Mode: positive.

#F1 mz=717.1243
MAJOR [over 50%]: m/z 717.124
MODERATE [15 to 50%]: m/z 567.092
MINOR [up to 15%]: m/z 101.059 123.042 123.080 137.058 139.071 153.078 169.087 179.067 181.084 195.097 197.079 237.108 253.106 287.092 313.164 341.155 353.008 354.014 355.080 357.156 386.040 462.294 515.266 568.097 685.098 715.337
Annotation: Ion C34H30NaO14S+, likely [M+Na]+ of C34H30O14S; structure open. Class: Benzene and substituted derivatives. This ion alone may not settle the call. (p = 0.93). tR 4.7 min.
Assigned peaks: 101.059: C5H9O2+; 137.058: C6H10NaO2+; 179.067: C8H12NaO3+; 197.079: C10H13O4+; 237.108: C11H18NaO4+; 253.106: C13H17O5+; 685.098: C33H26NaO13S+ (loss of CH4O); 717.124: C34H30NaO14S+ precursor

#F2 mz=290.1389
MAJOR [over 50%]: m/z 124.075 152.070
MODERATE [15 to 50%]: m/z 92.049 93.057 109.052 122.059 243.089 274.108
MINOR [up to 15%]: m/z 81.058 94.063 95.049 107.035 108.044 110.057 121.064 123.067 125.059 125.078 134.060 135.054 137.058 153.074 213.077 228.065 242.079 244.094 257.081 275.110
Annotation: Ion C16H20NO4+, likely [M+H]+ of C16H19NO4; structure open. (p = 0.90). tR 4.7 min.
Candidates for C16H19NO4 [M+H]+, with the chance of each: N-(2,4-dimethoxyphenyl)-2,4-dimethoxyaniline, COc1ccc(Nc2ccc(OC)cc2OC)c(OC)c1 24%; N-(2,5-dimethoxyphenyl)-2,5-dimethoxyaniline, COc1ccc(OC)c(Nc2cc(OC)ccc2OC)c1 3%; not listed 73%
Assigned peaks: 92.049: C6H6N+ (loss of C10H14O4); 93.057: C6H7N+•; 95.049: C6H7O+ (loss of C10H13NO3); 108.044: C6H6NO+ (loss of C10H14O3); 109.052: C6H7NO+•; 122.059: C7H8NO+ (loss of C9H12O3); 124.075: C7H10NO+ (loss of C9H10O3); 125.059: C7H9O2+ (loss of C9H11NO2); 152.070: C8H10NO2+ (loss of C8H10O2); 228.065: C13H10NO3+ (loss of C3H10O); 242.079: C14H12NO3+ (loss of C2H8O); 243.089: C14H13NO3+•

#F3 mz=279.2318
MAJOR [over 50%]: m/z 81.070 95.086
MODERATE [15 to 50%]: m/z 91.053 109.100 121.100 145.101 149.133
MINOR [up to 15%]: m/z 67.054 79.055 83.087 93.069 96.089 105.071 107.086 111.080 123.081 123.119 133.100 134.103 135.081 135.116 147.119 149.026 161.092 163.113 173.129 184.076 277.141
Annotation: Ion formula C18H31O2+; adduct and structure open. Class: Fatty Acyls. (p = 1.00). tR 4.9 min.
Assigned peaks: 67.054: C5H7+; 81.070: C6H9+ (loss of C12H22O2); 91.053: C7H7+ (loss of C11H24O2); 93.069: C7H9+ (loss of C11H22O2); 95.086: C7H11+ (loss of C11H20O2); 109.100: C8H13+ (loss of C10H18O2); 111.080: C7H11O+ (loss of C11H20O); 121.100: C9H13+ (loss of C9H18O2); 133.100: C10H13+ (loss of C8H18O2); 135.116: C10H15+ (loss of C8H16O2); 145.101: C11H13+ (loss of C7H18O2); 149.133: C11H17+ (loss of C7H14O2)

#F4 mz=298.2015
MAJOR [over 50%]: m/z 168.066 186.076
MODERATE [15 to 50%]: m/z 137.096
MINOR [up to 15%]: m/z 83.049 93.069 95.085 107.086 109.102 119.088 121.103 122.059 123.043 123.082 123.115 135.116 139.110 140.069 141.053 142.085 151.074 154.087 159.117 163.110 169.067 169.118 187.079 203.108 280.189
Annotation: Ion C16H28NO4+, likely [M+H]+ of C16H27NO4; structure open. (p = 0.93). tR 5.0 min.
Assigned peaks: 83.049: C5H7O+; 93.069: C7H9+; 95.085: C7H11+; 107.086: C8H11+ (loss of C8H17NO4); 109.102: C8H13+ (loss of C8H15NO4); 122.059: C7H8NO+ (loss of C9H20O3); 123.115: C9H15+ (loss of C7H13NO4); 135.116: C10H15+ (loss of C6H13NO4); 137.096: C9H13O+ (loss of C7H15NO3); 139.110: C9H15O+ (loss of C7H13NO3); 140.069: C7H10NO2+ (loss of C9H18O2); 142.085: C7H12NO2+ (loss of C9H16O2); 151.074: C9H11O2+ (loss of C7H17NO2); 159.117: C12H15+ (loss of C4H13NO4); 163.110: C11H15O+ (loss of C5H13NO3); 168.066: C8H10NO3+ (loss of C8H18O); 186.076: C8H12NO4+ (loss of C8H16); 280.189: C16H26NO3+ (loss of H2O)

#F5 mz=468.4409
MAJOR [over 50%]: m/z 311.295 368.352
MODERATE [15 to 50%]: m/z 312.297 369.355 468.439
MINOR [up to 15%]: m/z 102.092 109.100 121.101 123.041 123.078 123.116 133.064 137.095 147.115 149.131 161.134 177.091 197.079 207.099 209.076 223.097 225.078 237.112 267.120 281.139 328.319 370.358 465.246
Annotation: Ion formula C29H58NO3+; adduct and structure open. (p = 0.93). tR 5.6 min.
Candidates, with the chance of each: CCCCCCCCCCCCCCCCCC(=O)OCCN1C(C)(C)CC(O)CC1(C)C as [M+H]+ 19%; CC(C)CCCC(C)C1CCC2C1CCC(C1(C)CCC(OC(C)(C)C)CC1O)C2CO as [M+NH4]+ 9%; CCCCCCCCCCCCCCCCCCOC(=O)CN1C(C)(C)CC(O)CC1(C)C as [M+H]+ 3%; not listed 69%
Assigned peaks: 109.100: C8H13+; 121.101: C9H13+; 123.116: C9H15+; 133.064: C9H9O+; 137.095: C9H13O+; 311.295: C20H39O2+ (loss of C9H19NO); 328.319: C20H42NO2+ (loss of C9H16O); 368.352: C23H46NO2+ (loss of C6H12O); 468.439: C29H58NO3+ precursor

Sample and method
Organism: Pseudogymnoascus pannorum
MS platform: impact HD
Preparation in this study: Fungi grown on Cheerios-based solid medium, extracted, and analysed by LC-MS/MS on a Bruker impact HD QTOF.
Medium: Cheerios-based medium
Material: fungal culture extract
Study: Metabolomic fungi samples grown on a Cheerios-based medium UPDATED
